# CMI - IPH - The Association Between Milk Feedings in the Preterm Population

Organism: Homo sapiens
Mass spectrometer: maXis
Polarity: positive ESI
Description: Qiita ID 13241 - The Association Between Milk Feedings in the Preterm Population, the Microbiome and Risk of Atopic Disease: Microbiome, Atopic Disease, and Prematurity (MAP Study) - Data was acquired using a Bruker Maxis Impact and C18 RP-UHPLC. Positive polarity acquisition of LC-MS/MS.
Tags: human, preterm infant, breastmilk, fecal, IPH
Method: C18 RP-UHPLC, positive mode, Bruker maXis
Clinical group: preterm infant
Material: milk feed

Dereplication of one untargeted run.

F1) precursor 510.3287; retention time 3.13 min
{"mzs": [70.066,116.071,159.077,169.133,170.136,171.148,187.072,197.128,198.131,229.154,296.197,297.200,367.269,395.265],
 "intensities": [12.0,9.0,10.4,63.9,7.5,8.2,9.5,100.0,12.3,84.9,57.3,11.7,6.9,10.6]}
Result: Likely formula C25H43N5O6 ([M+H]+, ion C25H44N5O6+). Likely class: Polypeptides. Confidence 0.99.
Fragment ions: m/z 70.066 C4H8N+; m/z 116.071 C5H10NO2+; m/z 159.077 C6H11N2O3+; m/z 169.133 C9H17N2O+; m/z 171.148 C9H19N2O+; m/z 187.072 C7H11N2O4+; m/z 197.128 C10H17N2O2+; m/z 229.154 C11H21N2O3+; m/z 296.197 C15H26N3O3+; m/z 367.269 C19H35N4O3+; m/z 395.265 C20H35N4O4+
Ranked candidates for C25H43N5O6 [M+H]+: CC(C)C(NC(=O)C1CCCN1)C(=O)NC(C(=O)NC(C(=O)N1CCCC1C(=O)O)C(C)C)C(C)C (in silico): 0.16; CC(C)C(N)C(=O)NC(C(=O)N1CCCC1C(=O)NC(C(=O)N1CCCC1C(=O)O)C(C)C)C(C)C: 0.08; CC(C)C(N)C(=O)NC(C(=O)NC(C(=O)N1CCCC1C(=O)N1CCCC1C(=O)O)C(C)C)C(C)C: 0.07; none of these: 0.69

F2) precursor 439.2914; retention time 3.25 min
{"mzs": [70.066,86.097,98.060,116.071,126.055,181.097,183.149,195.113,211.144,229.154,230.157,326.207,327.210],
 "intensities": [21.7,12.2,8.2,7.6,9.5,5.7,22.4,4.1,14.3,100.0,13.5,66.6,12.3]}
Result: Likely formula C22H38N4O5 ([M+H]+, ion C22H39N4O5+). Confidence 0.96.
Fragment ions: m/z 70.066 C4H8N+; m/z 86.097 C5H12N+; m/z 98.060 C5H8NO+; m/z 116.071 C5H10NO2+; m/z 126.055 C6H8NO2+; m/z 181.097 C9H13N2O2+; m/z 183.149 C10H19N2O+; m/z 195.113 C10H15N2O2+; m/z 211.144 C11H19N2O2+; m/z 229.154 C11H21N2O3+; m/z 326.207 C16H28N3O4+
Ranked candidates for C22H38N4O5 [M+H]+: CC(C)CC(N)C(=O)N1CCCC1C(=O)N1CCCC1C(=O)NC(CC(C)C)C(=O)O: 0.04; CCC(C)C(NC(=O)C1CCCN1C(=O)C1CCCN1C(=O)C(N)CC(C)C)C(=O)O (in silico): 0.04; CCC(C)C(N)C(=O)N1CCCC1C(=O)N1CCCC1C(=O)NC(C(=O)O)C(C)CC (in silico): 0.03; CCC(C)C(N)C(=O)N1CCCC1C(=O)N1CCCC1C(=O)NC(CC(C)C)C(=O)O (in silico): 0.03; none of these: 0.86

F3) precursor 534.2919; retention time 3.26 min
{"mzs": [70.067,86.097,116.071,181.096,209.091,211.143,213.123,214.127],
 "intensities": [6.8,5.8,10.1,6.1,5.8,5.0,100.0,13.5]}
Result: Ion formula C26H40N5O7+; adduct and structure open. Confidence 0.97.
Fragment ions: m/z 86.097 C5H12N+; m/z 116.071 C5H10NO2+; m/z 181.096 C9H13N2O2+; m/z 209.091 C10H13N2O3+; m/z 211.143 C11H19N2O2+; m/z 213.123 C10H17N2O3+

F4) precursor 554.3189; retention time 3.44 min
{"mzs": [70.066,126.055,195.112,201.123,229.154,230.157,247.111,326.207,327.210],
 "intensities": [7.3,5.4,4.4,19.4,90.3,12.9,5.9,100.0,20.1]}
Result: Likely formula C26H43N5O8 ([M+H]+, ion C26H44N5O8+). Likely class: Polypeptides. Confidence 0.92.
Fragment ions: m/z 70.066 C4H8N+; m/z 126.055 C6H8NO2+; m/z 195.112 C10H15N2O2+; m/z 201.123 C9H17N2O3+; m/z 229.154 C11H21N2O3+; m/z 247.111 C18H15O+; m/z 326.207 C16H28N3O4+
Ranked candidates for C26H43N5O8 [M+H]+: CCC(C)C(NC(=O)C1CCCN1C(=O)C1CCCN1C(=O)C(NC(=O)C(N)CC(=O)O)C(C)CC)C(=O)O (in silico): 0.08; CCC(C)C(NC(=O)C(N)CC(=O)O)C(=O)N1CCCC1C(=O)N1CCCC1C(=O)NC(CC(C)C)C(=O)O (in silico): 0.03; none of these: 0.89

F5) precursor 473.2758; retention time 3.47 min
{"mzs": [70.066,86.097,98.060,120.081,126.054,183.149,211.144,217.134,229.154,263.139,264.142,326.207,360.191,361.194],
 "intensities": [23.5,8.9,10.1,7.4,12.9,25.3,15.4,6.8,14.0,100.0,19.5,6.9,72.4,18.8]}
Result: Likely formula C25H36N4O5 ([M+H]+, ion C25H37N4O5+). Likely class: Polypeptides. Confidence 1.00.
Fragment ions: m/z 70.066 C4H8N+; m/z 86.097 C5H12N+; m/z 98.060 C5H8NO+; m/z 120.081 C8H10N+; m/z 126.054 C6H8NO2+; m/z 183.149 C10H19N2O+; m/z 211.144 C11H19N2O2+; m/z 217.134 C13H17N2O+; m/z 229.154 C11H21N2O3+; m/z 263.139 C14H19N2O3+; m/z 326.207 C16H28N3O4+; m/z 360.191 C19H26N3O4+
Ranked candidates for C25H36N4O5 [M+H]+: CCC(C)C(N)C(=O)N1CCCC1C(=O)N1CCCC1C(=O)NC(Cc1ccccc1)C(=O)O (in silico): 0.06; CC(C)CC(N)C(=O)N1CCCC1C(=O)N1CCCC1C(=O)NC(Cc1ccccc1)C(=O)O (in silico): 0.05; none of these: 0.89

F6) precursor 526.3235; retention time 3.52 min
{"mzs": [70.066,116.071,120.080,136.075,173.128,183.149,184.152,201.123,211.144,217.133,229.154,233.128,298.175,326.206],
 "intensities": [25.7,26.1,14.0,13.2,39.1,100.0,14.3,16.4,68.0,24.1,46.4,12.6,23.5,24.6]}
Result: Likely formula C25H43N5O7 ([M+H]+, ion C25H44N5O7+). Likely class: Polypeptides. Confidence 0.97.
Fragment ions: m/z 70.066 C4H8N+; m/z 116.071 C5H10NO2+; m/z 120.080 C8H10N+; m/z 136.075 C8H10NO+; m/z 173.128 C8H17N2O2+; m/z 183.149 C10H19N2O+; m/z 201.123 C9H17N2O3+; m/z 211.144 C11H19N2O2+; m/z 217.133 C13H17N2O+; m/z 229.154 C11H21N2O3+; m/z 233.128 C13H17N2O2+

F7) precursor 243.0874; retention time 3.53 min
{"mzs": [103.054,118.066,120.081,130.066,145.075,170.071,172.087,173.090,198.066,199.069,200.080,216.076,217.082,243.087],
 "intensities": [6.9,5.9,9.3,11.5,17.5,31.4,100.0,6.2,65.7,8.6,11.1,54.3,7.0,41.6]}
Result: Neutral formula C12H10N4O2 ([M+H]+); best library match lumichrome, SMILES Cc1cc2nc3[nH]c(=O)[nH]c(=O)c3nc2cc1C.
Fragment ions: m/z 103.054 C8H7+; m/z 118.066 C8H8N+; m/z 130.066 C9H8N+; m/z 145.075 C9H9N2+ loss of C3H2N2O2; m/z 170.071 C10H8N3+ loss of C2H3NO2; m/z 172.087 C10H10N3+ loss of C2HNO2; m/z 198.066 C11H8N3O+ loss of CH3NO; m/z 243.087 C12H11N4O2+ (precursor)

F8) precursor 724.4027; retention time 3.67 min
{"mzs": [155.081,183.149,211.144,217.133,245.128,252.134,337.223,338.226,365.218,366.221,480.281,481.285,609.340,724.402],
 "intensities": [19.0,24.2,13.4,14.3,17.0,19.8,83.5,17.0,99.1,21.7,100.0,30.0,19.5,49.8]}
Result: Likely formula C37H53N7O8 ([M+H]+, ion C37H54N7O8+). Confidence 0.99.
Fragment ions: m/z 155.081 C7H11N2O2+; m/z 183.149 C10H19N2O+; m/z 211.144 C11H19N2O2+; m/z 217.133 C13H17N2O+; m/z 245.128 C14H17N2O2+; m/z 252.134 C12H18N3O3+; m/z 337.223 C17H29N4O3+; m/z 365.218 C18H29N4O4+; m/z 480.281 C23H38N5O6+; m/z 609.340 C32H45N6O6+; m/z 724.402 C37H54N7O8+ (precursor)
Ranked candidates for C37H53N7O8 [M+H]+: CCC(C)C(NC(=O)C1CCCN1C(=O)CNC(=O)C1CCCN1C(=O)C(Cc1ccccc1)NC(=O)C1CCCN1)C(=O)N1CCCC1C(=O)O (in silico): 0.15; CC(C)CC(NC(=O)C1CCCN1C(=O)CNC(=O)C1CCCN1C(=O)C(Cc1ccccc1)NC(=O)C1CCCN1)C(=O)N1CCCC1C(=O)O (in silico): 0.03; none of these: 0.82

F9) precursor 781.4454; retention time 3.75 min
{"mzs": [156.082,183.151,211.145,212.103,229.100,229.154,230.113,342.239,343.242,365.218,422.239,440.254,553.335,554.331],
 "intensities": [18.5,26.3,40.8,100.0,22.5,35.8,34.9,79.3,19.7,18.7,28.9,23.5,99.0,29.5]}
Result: No confident match or formula.

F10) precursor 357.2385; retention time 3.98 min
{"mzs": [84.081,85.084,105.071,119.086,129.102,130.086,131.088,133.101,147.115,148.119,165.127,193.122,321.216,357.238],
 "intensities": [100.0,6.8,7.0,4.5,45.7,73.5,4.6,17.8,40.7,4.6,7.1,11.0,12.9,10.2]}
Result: Likely formula C18H32N2O5 ([M+H]+, ion C18H33N2O5+). Likely class: Carboxylic acids and derivatives. Confidence 0.97.
Fragment ions: m/z 84.081 C5H10N+; m/z 119.086 C9H11+; m/z 129.102 C6H13N2O+; m/z 130.086 C6H12NO2+; m/z 133.101 C10H13+; m/z 165.127 C11H17O+; m/z 193.122 C12H17O2+; m/z 321.216 C18H29N2O3+ loss of 2 H2O; m/z 357.238 C18H33N2O5+ (precursor)

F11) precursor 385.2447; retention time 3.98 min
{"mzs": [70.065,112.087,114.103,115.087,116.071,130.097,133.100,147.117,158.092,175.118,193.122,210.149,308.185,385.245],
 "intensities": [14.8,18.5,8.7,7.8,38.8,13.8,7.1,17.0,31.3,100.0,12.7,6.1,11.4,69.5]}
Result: Likely formula C18H32N4O5 ([M+H]+, ion C18H33N4O5+). Likely class: Carboxylic acids and derivatives. Confidence 0.98.
Fragment ions: m/z 70.065 C4H8N+; m/z 112.087 C5H10N3+; m/z 114.103 C5H12N3+; m/z 115.087 C5H11N2O+; m/z 116.071 C5H10NO2+; m/z 130.097 C5H12N3O+; m/z 147.117 C11H15+; m/z 158.092 C6H12N3O2+; m/z 175.118 C6H15N4O2+; m/z 193.122 C12H17O2+; m/z 210.149 C12H20NO2+; m/z 308.185 C17H26NO4+ loss of CH7N3O; m/z 385.245 C18H33N4O5+ (precursor)

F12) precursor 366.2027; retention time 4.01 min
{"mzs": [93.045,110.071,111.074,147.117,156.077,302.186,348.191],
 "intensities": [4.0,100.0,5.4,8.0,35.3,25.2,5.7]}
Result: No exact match. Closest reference: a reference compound, CCCCCCCCCC(=O)N=C(Cc1c[nH]cn1)C(=O)O ([M+H]+ 308.1969), shifted by +58.0055 (+C2H2O2). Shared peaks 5, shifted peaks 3. That gives C18H27N3O5 ([M+H]+). Treat the relationship as a lead only.
Fragment ions: m/z 93.045 C5H5N2+; m/z 110.071 C5H8N3+; m/z 156.077 C6H10N3O2+; m/z 348.191 C18H26N3O4+ loss of H2O

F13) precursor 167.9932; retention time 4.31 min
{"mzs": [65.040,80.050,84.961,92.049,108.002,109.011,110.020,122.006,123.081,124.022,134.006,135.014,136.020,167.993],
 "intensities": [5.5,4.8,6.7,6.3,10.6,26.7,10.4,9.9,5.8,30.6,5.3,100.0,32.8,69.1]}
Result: [M+H]+, C7H5NS2, c1ccc2sc(=S)[nH]c2c1, 2-Mercaptobenzothiazole [level 2] Isomers are not excluded.
Fragment ions: m/z 92.049 C6H6N+ loss of CS2; m/z 108.002 C6H4S+•; m/z 109.011 C6H5S+ loss of CHNS; m/z 124.022 C6H6NS+ loss of CS; m/z 134.006 C7H4NS+ loss of H2S; m/z 135.014 C7H5NS+•; m/z 167.993 C7H6NS2+ (precursor)

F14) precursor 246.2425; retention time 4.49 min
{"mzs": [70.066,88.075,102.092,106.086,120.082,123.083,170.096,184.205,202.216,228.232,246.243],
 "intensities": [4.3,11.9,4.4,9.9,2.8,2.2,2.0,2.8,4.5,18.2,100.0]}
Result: Ion formula C14H32NO2+; adduct and structure open. Confidence 1.00.
Fragment ions: m/z 184.205 C12H26N+ loss of C2H6O2; m/z 202.216 C12H28NO+ loss of C2H4O; m/z 228.232 C14H30NO+ loss of H2O; m/z 246.243 C14H32NO2+ (precursor)

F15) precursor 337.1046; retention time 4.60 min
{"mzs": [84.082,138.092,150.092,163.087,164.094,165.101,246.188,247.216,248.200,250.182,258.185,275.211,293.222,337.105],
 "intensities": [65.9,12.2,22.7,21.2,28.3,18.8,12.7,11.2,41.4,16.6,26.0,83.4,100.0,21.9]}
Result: Unassigned.

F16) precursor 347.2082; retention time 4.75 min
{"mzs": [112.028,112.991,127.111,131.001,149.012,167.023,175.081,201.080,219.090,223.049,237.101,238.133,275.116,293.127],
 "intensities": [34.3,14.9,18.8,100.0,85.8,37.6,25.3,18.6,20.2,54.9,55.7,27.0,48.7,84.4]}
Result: No confident match or formula.

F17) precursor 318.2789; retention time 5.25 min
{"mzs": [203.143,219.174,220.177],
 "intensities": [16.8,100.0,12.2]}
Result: Ion formula C21H36NO+; adduct and structure open. Confidence 1.00.
Fragment ions: m/z 203.143 C14H19O+; m/z 219.174 C15H23O+ loss of C6H13N

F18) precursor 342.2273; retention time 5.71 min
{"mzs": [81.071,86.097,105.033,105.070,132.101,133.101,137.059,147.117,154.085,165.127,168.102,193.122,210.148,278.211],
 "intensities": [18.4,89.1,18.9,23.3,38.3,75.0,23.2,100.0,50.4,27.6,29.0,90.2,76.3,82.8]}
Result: Likely formula C18H31NO5 ([M+H]+, ion C18H32NO5+). Confidence 0.95.
Fragment ions: m/z 81.071 C6H9+; m/z 86.097 C5H12N+; m/z 105.033 C7H5O+; m/z 105.070 C8H9+; m/z 132.101 C6H14NO2+; m/z 133.101 C10H13+; m/z 137.059 C8H9O2+; m/z 147.117 C11H15+; m/z 154.085 C8H12NO2+; m/z 165.127 C11H17O+; m/z 168.102 C9H14NO2+; m/z 193.122 C12H17O2+; m/z 210.148 C12H20NO2+; m/z 278.211 C17H28NO2+ loss of CH2O2 + H2O

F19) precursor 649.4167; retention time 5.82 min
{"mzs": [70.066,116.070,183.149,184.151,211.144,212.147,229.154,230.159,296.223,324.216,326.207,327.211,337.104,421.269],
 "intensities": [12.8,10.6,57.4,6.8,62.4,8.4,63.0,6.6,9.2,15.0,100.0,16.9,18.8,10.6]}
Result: Unassigned.

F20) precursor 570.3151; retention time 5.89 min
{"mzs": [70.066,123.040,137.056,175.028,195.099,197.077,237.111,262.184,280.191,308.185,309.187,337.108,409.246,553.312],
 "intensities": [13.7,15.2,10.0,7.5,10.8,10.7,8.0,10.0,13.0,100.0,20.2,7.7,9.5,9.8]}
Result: No confident match or formula.

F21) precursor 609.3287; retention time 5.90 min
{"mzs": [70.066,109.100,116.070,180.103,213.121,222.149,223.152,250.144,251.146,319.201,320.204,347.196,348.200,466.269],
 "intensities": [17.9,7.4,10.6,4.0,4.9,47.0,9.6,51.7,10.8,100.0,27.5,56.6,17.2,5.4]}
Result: Unknown.

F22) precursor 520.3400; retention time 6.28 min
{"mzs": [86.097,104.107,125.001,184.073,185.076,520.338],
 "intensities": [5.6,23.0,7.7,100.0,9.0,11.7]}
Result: Fragments are those of a lysophosphatidylcholine. Mass fits LPC 18:2, C26H50NO7P, as [M+H]+.
Fragment ions: m/z 86.097 C5H12N+; m/z 104.107 C5H14NO+; m/z 125.001 C2H6O4P+; m/z 184.073 C5H15NO4P+; m/z 520.338 C26H51NO7P+ (precursor)

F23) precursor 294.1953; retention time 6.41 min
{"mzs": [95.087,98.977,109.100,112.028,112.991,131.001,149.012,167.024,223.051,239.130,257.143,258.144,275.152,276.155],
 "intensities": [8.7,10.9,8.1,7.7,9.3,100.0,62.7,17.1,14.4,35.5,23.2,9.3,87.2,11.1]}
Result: Unassigned.

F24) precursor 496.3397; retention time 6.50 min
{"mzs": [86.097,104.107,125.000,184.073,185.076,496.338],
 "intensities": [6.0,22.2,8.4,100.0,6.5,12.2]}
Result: Lipid: LPC 16:0 (C24H50NO7P, [M+H]+).
Fragment ions: m/z 86.097 C5H12N+; m/z 104.107 C5H14NO+; m/z 125.000 C2H6O4P+; m/z 184.073 C5H15NO4P+; m/z 496.338 C24H51NO7P+ (precursor)

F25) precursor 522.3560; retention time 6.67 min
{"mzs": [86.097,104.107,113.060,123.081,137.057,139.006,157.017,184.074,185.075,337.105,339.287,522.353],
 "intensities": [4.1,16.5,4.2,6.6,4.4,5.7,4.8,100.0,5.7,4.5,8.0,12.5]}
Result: lysophosphatidylcholine; LPC 18:1; C26H52NO7P; [M+H]+.
Fragment ions: m/z 86.097 C5H12N+; m/z 104.107 C5H14NO+; m/z 113.060 C6H9O2+; m/z 123.081 C8H11O+; m/z 184.074 C5H15NO4P+; m/z 522.353 C26H53NO7P+ (precursor)

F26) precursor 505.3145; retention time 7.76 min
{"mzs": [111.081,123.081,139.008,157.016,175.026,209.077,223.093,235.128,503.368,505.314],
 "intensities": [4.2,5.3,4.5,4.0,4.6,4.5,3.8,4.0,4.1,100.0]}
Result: Unassigned.

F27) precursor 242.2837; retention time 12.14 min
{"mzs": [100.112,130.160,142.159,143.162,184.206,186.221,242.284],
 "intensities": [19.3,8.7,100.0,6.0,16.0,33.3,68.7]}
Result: Best structure, with high confidence: Tetrabutylammonium, CCCC[N+](CCCC)(CCCC)CCCC (C16H36N, [M]+). Confidence 0.97.
Fragment ions: m/z 100.112 C6H14N+; m/z 142.159 C9H20N+; m/z 184.206 C12H26N+ loss of C4H10; m/z 186.221 C12H28N+ loss of C4H8; m/z 242.284 C16H36N+ (precursor)
Ranked candidates for C16H36N [M]+: Tetrabutylammonium, CCCC[N+](CCCC)(CCCC)CCCC: 0.97; none of these: 0.03
